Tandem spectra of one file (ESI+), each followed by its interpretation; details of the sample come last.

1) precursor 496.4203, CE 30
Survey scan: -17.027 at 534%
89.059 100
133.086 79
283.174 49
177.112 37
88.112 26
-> The ion is C26H58NO7+. Confidence 0.92. tR 20.8 min.
Peak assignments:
  m/z 283.174 C12H27O7+

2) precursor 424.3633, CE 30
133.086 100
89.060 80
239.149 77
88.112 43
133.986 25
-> The ion is C22H50NO6+. Likely class: Organooxygen compounds. Confidence 0.94. tR 20.8 min.
Peak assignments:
  m/z 239.149 C10H23O6+

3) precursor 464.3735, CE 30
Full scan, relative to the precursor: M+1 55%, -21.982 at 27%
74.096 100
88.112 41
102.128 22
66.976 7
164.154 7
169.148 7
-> The ion is C28H50NO4+. Confidence 0.98. tR 20.8 min.
Peak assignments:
  m/z 102.128 C6H16N+
  m/z 88.112 C5H14N+
  m/z 74.096 C4H12N+

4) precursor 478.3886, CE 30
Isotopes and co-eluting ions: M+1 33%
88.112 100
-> The ion is C29H52NO4+. Confidence 0.91. tR 20.9 min.
Peak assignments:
  m/z 88.112 C5H14N+

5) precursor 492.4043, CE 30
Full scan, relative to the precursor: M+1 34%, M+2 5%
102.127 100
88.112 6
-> Tentative composition C30H54NO4+. Confidence 0.65. tR 20.9 min.
Peak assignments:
  m/z 102.127 C6H16N+
  m/z 88.112 C5H14N+

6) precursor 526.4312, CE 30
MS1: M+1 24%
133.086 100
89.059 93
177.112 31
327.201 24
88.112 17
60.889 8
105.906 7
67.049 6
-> Ion C27H60NO8+, likely [M+NH4]+ of C27H56O8; structure open. Likely class: Organooxygen compounds. Confidence 0.97. tR 20.9 min.
Peak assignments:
  m/z 327.201 C14H31O8+
Ranked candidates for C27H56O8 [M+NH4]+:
  CCCCCCCCCCCCCOCCOCCOCCOCCOCCOCCOCCO, p=0.19
  CCCCCCCCCCCC(C)OCCOCCOCCOCCOCCOCCOCCO (in silico), p=0.10
  other, p=0.71

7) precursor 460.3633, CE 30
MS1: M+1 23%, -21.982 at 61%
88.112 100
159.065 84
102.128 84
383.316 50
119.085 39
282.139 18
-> The ion is C25H50NO6+. Confidence 0.96. tR 20.9 min.
Peak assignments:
  m/z 383.316 C23H43O4+ loss of C2H7NO2
  m/z 159.065 C7H11O4+
  m/z 119.085 C9H11+

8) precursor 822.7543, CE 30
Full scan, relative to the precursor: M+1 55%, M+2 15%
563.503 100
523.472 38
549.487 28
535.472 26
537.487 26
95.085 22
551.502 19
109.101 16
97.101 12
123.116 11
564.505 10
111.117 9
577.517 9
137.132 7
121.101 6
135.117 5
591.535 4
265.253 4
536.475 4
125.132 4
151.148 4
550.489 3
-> [M+NH4]+ of TG 48:1, C51H96O6 (rule-based lipid annotation). Only the total of carbons and double bonds is known. tR 20.9 min.
Peak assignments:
  m/z 591.535 C38H71O4+
  m/z 577.517 C37H69O4+
  m/z 563.503 C36H67O4+
  m/z 551.502 C35H67O4+
  m/z 549.487 C35H65O4+
  m/z 537.487 C34H65O4+
  m/z 535.472 C34H63O4+
  m/z 523.472 C33H63O4+
  m/z 265.253 C18H33O+
  m/z 137.132 C10H17+
  m/z 135.117 C10H15+
  m/z 123.116 C9H15+
  m/z 121.101 C9H13+
  m/z 111.117 C8H15+
  m/z 109.101 C8H13+
  m/z 97.101 C7H13+
  m/z 95.085 C7H11+

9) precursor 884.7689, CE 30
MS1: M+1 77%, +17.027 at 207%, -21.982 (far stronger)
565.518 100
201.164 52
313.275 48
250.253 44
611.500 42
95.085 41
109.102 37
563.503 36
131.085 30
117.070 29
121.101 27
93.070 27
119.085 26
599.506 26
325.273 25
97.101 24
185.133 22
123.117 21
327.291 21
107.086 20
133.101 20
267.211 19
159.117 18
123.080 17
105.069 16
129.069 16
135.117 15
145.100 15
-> The ion is C56H102NO6+. Confidence 0.99. tR 20.9 min.
Peak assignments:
  m/z 565.518 C36H69O4+
  m/z 563.503 C36H67O4+
  m/z 327.291 C23H37N+•
  m/z 325.273 C20H37O3+
  m/z 250.253 C17H32N+
  m/z 201.164 C15H21+
  m/z 159.117 C12H15+
  m/z 145.100 C11H13+
  m/z 135.117 C10H15+
  m/z 133.101 C10H13+
  m/z 131.085 C10H11+
  m/z 129.069 C10H9+
  m/z 123.117 C9H15+
  m/z 123.080 C8H11O+
  m/z 121.101 C9H13+
  m/z 119.085 C9H11+
  m/z 117.070 C9H9+
  m/z 109.102 C8H13+
  m/z 107.086 C8H11+
  m/z 105.069 C8H9+
  m/z 97.101 C7H13+
  m/z 95.085 C7H11+
  m/z 93.070 C7H9+

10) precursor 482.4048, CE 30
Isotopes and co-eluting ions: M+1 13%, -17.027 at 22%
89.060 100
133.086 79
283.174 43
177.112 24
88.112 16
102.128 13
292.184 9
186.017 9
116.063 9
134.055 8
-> Ion C25H56NO7+, likely [M+NH4]+ of C25H52O7; structure open. Confidence 0.93. tR 20.9 min.
Ranked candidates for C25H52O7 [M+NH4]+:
  CCCCCCCCCCCCCOCCOCCOCCOCCOCCOCCO, p=0.28
  CCCCCCCCCCCC(C)OCCOCCOCCOCCOCCOCCO (in silico), p=0.06
  other, p=0.66

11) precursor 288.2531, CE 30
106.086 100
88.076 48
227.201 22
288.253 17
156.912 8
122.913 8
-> [M+H]+ of C16H33NO3: Lauryl diethanolamide, CCCCCCCCCCCC(=O)N(CCO)CCO, or an isomer much like it. Likely class: Fatty Acyls. Confidence 0.99. tR 20.9 min.
Peak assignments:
  m/z 288.253 C16H34NO3+ precursor
  m/z 227.201 C14H27O2+ loss of C2H7NO
  m/z 106.086 C4H12NO2+
  m/z 88.076 C4H10NO+
Ranked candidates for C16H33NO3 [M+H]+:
  Lauryl diethanolamide, CCCCCCCCCCCC(=O)N(CCO)CCO, p=0.16
  other, p=0.84

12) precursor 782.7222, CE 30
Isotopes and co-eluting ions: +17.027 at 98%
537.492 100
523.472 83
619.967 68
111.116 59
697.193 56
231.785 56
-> [M+NH4]+ of TG 45:0, C48H92O6 (rule-based lipid annotation). tR 20.9 min.
Peak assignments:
  m/z 523.472 C33H63O4+
  m/z 111.116 C8H15+

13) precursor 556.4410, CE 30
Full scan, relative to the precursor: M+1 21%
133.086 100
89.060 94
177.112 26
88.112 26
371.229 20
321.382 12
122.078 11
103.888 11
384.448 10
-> The ion is C28H62NO9+. Confidence 1.00. tR 20.9 min.
Peak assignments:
  m/z 177.112 C8H17O4+
  m/z 133.086 C6H13O3+
  m/z 89.060 C4H9O2+

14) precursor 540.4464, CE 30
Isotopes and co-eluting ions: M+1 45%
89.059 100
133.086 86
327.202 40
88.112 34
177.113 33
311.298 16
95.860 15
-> The ion is C28H62NO8+. Confidence 0.98. tR 20.9 min.

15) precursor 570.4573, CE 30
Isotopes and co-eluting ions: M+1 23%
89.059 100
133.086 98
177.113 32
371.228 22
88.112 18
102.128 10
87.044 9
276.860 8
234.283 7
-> Ion C29H64NO9+, likely [M+NH4]+ of C29H60O9; structure open. Confidence 0.94. tR 20.9 min.
Peak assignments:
  m/z 371.228 C16H35O9+
  m/z 133.086 C6H13O3+
  m/z 89.059 C4H9O2+
  m/z 87.044 C4H7O2+
Ranked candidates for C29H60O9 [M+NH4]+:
  CCCCCCCCCCCC(C)OCCOCCOCCOCCOCCOCCOCCOCCO, p=0.26
  CCCCCCCCCCCCCOCCOCCOCCOCCOCCOCCOCCOCCO, p=0.14
  CCCCCCCCCCC(CC)OCCOCCOCCOCCOCCOCCOCCOCCO (in silico), p=0.04
  CCCCCCC(CCCCCC)OCCOCCOCCOCCOCCOCCOCCOCCO (in silico), p=0.03
  other, p=0.53

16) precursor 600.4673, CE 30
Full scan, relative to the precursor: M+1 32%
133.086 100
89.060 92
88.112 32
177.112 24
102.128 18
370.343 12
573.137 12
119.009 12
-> The ion is C30H66NO10+. Confidence 0.90. tR 20.9 min.
Peak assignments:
  m/z 177.112 C8H17O4+
  m/z 133.086 C6H13O3+
  m/z 89.060 C4H9O2+

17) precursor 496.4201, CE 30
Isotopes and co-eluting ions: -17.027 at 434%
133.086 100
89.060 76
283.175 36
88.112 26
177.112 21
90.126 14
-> The ion is C26H58NO7+. Confidence 0.92. tR 20.9 min.
Peak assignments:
  m/z 283.175 C12H27O7+

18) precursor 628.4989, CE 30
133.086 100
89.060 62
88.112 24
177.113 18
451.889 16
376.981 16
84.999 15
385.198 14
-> The ion is C32H70NO10+. Confidence 0.96. tR 20.9 min.
Peak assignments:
  m/z 133.086 C6H13O3+
  m/z 89.060 C4H9O2+

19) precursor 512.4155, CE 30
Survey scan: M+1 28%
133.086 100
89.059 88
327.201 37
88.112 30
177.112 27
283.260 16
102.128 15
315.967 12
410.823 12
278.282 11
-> The ion is C26H58NO8+. Confidence 0.99. tR 20.9 min.
Peak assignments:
  m/z 327.201 C14H31O8+
  m/z 177.112 C8H17O4+
  m/z 133.086 C6H13O3+
  m/z 89.059 C4H9O2+

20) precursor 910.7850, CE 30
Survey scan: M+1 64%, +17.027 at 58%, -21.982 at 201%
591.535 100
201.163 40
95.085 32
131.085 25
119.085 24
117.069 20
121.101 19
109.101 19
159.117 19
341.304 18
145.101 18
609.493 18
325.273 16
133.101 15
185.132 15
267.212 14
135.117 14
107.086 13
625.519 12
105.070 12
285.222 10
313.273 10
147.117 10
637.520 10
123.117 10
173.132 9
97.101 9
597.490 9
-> Ion C58H104NO6+, likely [M+NH4]+ of C58H100O6; structure open. Confidence 1.00. tR 20.9 min.
Peak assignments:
  m/z 625.519 C41H69O4+
  m/z 591.535 C38H71O4+
  m/z 341.304 C21H41O3+
  m/z 325.273 C20H37O3+
  m/z 313.273 C19H37O3+
  m/z 201.163 C15H21+
  m/z 185.132 C14H17+
  m/z 173.132 C13H17+
  m/z 159.117 C12H15+
  m/z 147.117 C11H15+
  m/z 145.101 C11H13+
  m/z 135.117 C10H15+
  m/z 133.101 C10H13+
  m/z 131.085 C10H11+
  m/z 123.117 C9H15+
  m/z 121.101 C9H13+
  m/z 119.085 C9H11+
  m/z 117.069 C9H9+
  m/z 109.101 C8H13+
  m/z 107.086 C8H11+
  m/z 105.070 C8H9+
  m/z 97.101 C7H13+
  m/z 95.085 C7H11+

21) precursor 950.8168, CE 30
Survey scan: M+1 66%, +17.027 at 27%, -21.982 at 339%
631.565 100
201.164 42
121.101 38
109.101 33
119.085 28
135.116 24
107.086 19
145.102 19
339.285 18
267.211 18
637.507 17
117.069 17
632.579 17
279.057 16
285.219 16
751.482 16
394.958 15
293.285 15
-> Ion C61H108NO6+, likely [M+NH4]+ of C61H104O6; structure open. Likely class: Glycerolipids. Confidence 1.00. tR 20.9 min.
Peak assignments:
  m/z 637.507 C41H67NO4+•
  m/z 632.579 C37H78NO6+
  m/z 631.565 C41H75O4+
  m/z 267.211 C20H27+
  m/z 201.164 C15H21+
  m/z 145.102 C11H13+
  m/z 135.116 C10H15+
  m/z 121.101 C9H13+
  m/z 119.085 C9H11+
  m/z 117.069 C9H9+
  m/z 109.101 C8H13+
  m/z 107.086 C8H11+

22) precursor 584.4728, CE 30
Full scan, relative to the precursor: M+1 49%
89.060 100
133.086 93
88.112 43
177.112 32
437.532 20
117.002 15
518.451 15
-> The ion is C30H66NO9+. Likely class: Organooxygen compounds. Confidence 0.97. tR 21.0 min.
Peak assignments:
  m/z 177.112 C8H17O4+
  m/z 133.086 C6H13O3+
  m/z 89.060 C4H9O2+

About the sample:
Organism or sample type: Caenorhabditis elegans
Mass spectrometer: Thermo Orbitrap ID-X Tribrid
Study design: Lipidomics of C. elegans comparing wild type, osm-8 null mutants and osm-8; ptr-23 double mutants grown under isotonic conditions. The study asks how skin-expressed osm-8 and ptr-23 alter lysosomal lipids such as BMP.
Sample metadata: medium: NGM plates with OP50, 51 mM NaCl; method: positive mode lipidomics, C18; time: day 1 adult; material: whole worms (day 1 adults); genotype: osm-8(dr170) mutant
Data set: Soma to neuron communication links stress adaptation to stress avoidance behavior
